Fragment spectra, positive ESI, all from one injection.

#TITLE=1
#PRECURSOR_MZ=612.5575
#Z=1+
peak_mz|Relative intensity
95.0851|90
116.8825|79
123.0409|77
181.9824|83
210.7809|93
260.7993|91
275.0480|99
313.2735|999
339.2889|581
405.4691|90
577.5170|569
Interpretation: diacylglycerol; DG 16:0_18:1; C37H70O5; [M+NH4]+.
Peak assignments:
- 95.0851 C7H11+
- 313.2735 C19H37O3+
- 339.2889 C21H39O3+
- 577.5170 C37H69O4+

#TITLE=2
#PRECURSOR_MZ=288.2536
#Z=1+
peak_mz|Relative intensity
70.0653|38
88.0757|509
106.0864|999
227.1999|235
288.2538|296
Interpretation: Neutral formula C16H33NO3 ([M+H]+); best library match Lauryl diethanolamide, SMILES CCCCCCCCCCCC(=O)N(CCO)CCO. The spectrum does not place double bonds or branches.
Peak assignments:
- 70.0653 C4H8N+
- 88.0757 C4H10NO+
- 106.0864 C4H12NO2+
- 227.1999 C14H27O2+
- 288.2538 precursor

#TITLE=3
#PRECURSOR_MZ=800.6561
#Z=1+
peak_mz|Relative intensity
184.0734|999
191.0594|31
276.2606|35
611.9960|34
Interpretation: Level 3: PC O-38:2 | C46H90NO7P | [M+H]+.
Peak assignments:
- 184.0734 C5H15NO4P+

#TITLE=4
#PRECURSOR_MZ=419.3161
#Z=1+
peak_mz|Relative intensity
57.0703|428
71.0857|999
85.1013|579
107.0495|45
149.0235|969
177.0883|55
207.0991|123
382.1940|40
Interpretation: Precursor ion composition C26H43O4+; no structure assigned.
Peak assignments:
- 57.0703 C4H9+
- 71.0857 C5H11+
- 85.1013 C6H13+
- 107.0495 C7H7O+
- 149.0235 C8H5O3+

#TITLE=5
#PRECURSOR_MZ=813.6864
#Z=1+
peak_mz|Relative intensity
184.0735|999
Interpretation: C47H94N2O6P+; most likely C47H93N2O6P as [M+H]+. No structure assigned. (p = 1.00).
Peak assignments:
- 184.0735 C5H15NO4P+

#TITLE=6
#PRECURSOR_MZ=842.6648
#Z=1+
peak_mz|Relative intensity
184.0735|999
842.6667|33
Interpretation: C48H93NO8P+; most likely C48H92NO8P as [M+H]+. No structure assigned. Likely class: Glycerophospholipids. (p = 1.00).
Peak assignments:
- 184.0735 C5H15NO4P+
- 842.6667 precursor

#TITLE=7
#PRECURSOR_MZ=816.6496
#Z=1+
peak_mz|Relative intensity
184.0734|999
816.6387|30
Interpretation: [M+H]+ of PC 38:1, C46H90NO8P (rule-based lipid annotation).
Peak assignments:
- 184.0734 C5H15NO4P+
- 816.6387 precursor

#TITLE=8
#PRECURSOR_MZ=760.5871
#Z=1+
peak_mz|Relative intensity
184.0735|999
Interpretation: Fragments are those of a phosphatidylcholine. Mass fits PC 34:1, C42H82NO8P, as [M+H]+.
Peak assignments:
- 184.0735 C5H15NO4P+

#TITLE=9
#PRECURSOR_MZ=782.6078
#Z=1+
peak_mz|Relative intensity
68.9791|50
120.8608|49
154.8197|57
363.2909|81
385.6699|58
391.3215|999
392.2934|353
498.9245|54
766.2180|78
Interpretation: Ion formula C45H85NO7P+; adduct and structure open. (p = 0.99).
Peak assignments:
- 363.2909 C23H39O3+
- 391.3215 C25H43O3+

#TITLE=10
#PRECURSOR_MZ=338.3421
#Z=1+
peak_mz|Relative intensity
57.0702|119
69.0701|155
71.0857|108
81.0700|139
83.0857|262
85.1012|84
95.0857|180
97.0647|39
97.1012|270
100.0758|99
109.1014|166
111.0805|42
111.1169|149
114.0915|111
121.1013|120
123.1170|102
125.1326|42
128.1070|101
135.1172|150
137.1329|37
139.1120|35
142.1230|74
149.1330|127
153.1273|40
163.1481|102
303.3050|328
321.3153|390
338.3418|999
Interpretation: Lipid FA 22:1 amide (C22H43NO, [M+H]+), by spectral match.
Peak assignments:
- 57.0702 C4H9+
- 69.0701 C5H9+
- 71.0857 C5H11+
- 81.0700 C6H9+
- 83.0857 C6H11+
- 85.1012 C6H13+
- 95.0857 C7H11+
- 97.0647 C6H9O+
- 97.1012 C7H13+
- 100.0758 C5H10NO+
- 109.1014 C8H13+
- 111.0805 C7H11O+
- 111.1169 C8H15+
- 114.0915 C6H12NO+
- 121.1013 C9H13+
- 123.1170 C9H15+
- 125.1326 C9H17+
- 128.1070 C7H14NO+
- 135.1172 C10H15+
- 137.1329 C10H17+
- 139.1120 C9H15O+
- 142.1230 C8H16NO+
- 149.1330 C11H17+
- 153.1273 C10H17O+
- 163.1481 C12H19+
- 303.3050 C22H39+
- 321.3153 C22H41O+
- 338.3418 precursor

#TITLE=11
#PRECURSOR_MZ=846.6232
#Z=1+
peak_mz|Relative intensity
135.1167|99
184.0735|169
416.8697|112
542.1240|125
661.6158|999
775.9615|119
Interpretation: Lipid: PS 40:1 (C46H88NO10P, [M+H]+).
Peak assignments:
- 135.1167 C10H15+
- 661.6158 C43H81O4+

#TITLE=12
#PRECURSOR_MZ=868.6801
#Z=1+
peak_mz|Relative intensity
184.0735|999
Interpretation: Level 3: PC 42:3 | C50H94NO8P | [M+H]+.
Peak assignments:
- 184.0735 C5H15NO4P+

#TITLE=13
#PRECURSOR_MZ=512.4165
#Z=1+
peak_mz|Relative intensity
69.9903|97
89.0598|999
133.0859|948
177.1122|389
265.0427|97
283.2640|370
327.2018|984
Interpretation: C26H58NO8+; most likely C26H54O8 as [M+NH4]+. No structure assigned. Likely class: Organooxygen compounds. (p = 0.94).
Possible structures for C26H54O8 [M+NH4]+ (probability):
- 30% Dodecylheptaglycol, CCCCCCCCCCCCOCCOCCOCCOCCOCCOCCOCCO
- 5% CCCCCCCCCCC(C)OCCOCCOCCOCCOCCOCCOCCO (in silico)
- 65% something else
Peak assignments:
- 89.0598 C4H9O2+
- 133.0859 C6H13O3+
- 177.1122 C8H17O4+
- 327.2018 C14H31O8+

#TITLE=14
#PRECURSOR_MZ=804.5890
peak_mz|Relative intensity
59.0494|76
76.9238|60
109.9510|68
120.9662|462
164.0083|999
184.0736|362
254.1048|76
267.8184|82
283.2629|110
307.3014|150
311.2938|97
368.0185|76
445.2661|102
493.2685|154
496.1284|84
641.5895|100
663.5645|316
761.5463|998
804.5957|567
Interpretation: Unassigned.

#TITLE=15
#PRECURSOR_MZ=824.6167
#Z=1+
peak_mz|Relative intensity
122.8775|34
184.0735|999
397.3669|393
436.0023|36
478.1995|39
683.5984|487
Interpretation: Ion formula C47H87NO8P+; adduct and structure open. (p = 1.00).
Peak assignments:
- 184.0735 C5H15NO4P+
- 397.3669 C25H49O3+
- 683.5984 C45H79O4+

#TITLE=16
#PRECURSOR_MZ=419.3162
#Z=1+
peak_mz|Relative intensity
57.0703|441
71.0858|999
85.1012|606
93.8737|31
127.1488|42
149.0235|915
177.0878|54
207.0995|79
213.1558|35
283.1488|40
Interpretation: C26H43O4+ fits the precursor and fragments; [M+H]+ of C26H42O4. Structure not assigned.
Peak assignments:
- 57.0703 C4H9+
- 71.0858 C5H11+
- 85.1012 C6H13+
- 127.1488 C9H19+
- 149.0235 C8H5O3+

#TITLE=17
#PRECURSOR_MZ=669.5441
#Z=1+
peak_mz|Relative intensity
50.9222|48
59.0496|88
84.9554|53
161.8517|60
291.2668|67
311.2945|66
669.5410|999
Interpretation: No confident match or formula.

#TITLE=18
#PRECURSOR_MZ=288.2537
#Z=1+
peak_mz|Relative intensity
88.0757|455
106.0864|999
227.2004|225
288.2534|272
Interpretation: Lauryl diethanolamide, C16H33NO3, [M+H]+, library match (level 2). SMILES CCCCCCCCCCCC(=O)N(CCO)CCO Chain, branch and double-bond positions are not determined.
Peak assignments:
- 88.0757 C4H10NO+
- 106.0864 C4H12NO2+
- 227.2004 C14H27O2+
- 288.2534 precursor

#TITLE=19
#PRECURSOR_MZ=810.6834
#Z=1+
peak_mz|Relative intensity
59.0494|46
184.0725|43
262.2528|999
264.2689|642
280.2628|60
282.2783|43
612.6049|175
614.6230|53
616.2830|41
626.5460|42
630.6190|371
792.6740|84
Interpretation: Level 3: HexCer 42:2;O2 | C48H91NO8 | [M+H]+.
Peak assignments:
- 59.0494 C3H7O+
- 262.2528 C18H32N+
- 264.2689 C18H34N+
- 280.2628 C18H34NO+
- 282.2783 C18H36NO+
- 614.6230 C42H80NO+
- 630.6190 C42H80NO2+
- 792.6740 C48H90NO7+

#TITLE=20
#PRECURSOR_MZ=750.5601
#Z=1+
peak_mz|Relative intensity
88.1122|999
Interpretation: Not annotated.

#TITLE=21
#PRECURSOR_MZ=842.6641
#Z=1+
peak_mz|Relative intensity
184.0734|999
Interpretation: Level 3: PC 40:2 | C48H92NO8P | [M+H]+.
Peak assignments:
- 184.0734 C5H15NO4P+

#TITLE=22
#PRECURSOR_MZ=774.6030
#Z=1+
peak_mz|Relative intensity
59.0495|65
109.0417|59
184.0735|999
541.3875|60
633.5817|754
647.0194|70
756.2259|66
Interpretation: Ion formula C43H85NO8P+; adduct and structure open. Likely class: Glycerophospholipids. (p = 0.95).
Peak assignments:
- 59.0495 C3H7O+
- 184.0735 C5H15NO4P+
- 541.3875 C27H58O8P+
- 633.5817 C41H77O4+

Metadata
Source: Homo sapiens
Mass spectrometer: Thermo Q Exactive Orbitrap
Preparation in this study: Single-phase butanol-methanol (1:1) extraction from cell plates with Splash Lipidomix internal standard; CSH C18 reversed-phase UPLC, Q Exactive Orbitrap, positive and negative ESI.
Sample: material: LNCaP AI cells; extract: butanol-methanol (1:1); strain: LNCaP AI; method: positive polarity, reversed-phase C18; chromatography: Reversed phase; Acquity CSH C18 (100 x 2.1mm, 1.7um)
Data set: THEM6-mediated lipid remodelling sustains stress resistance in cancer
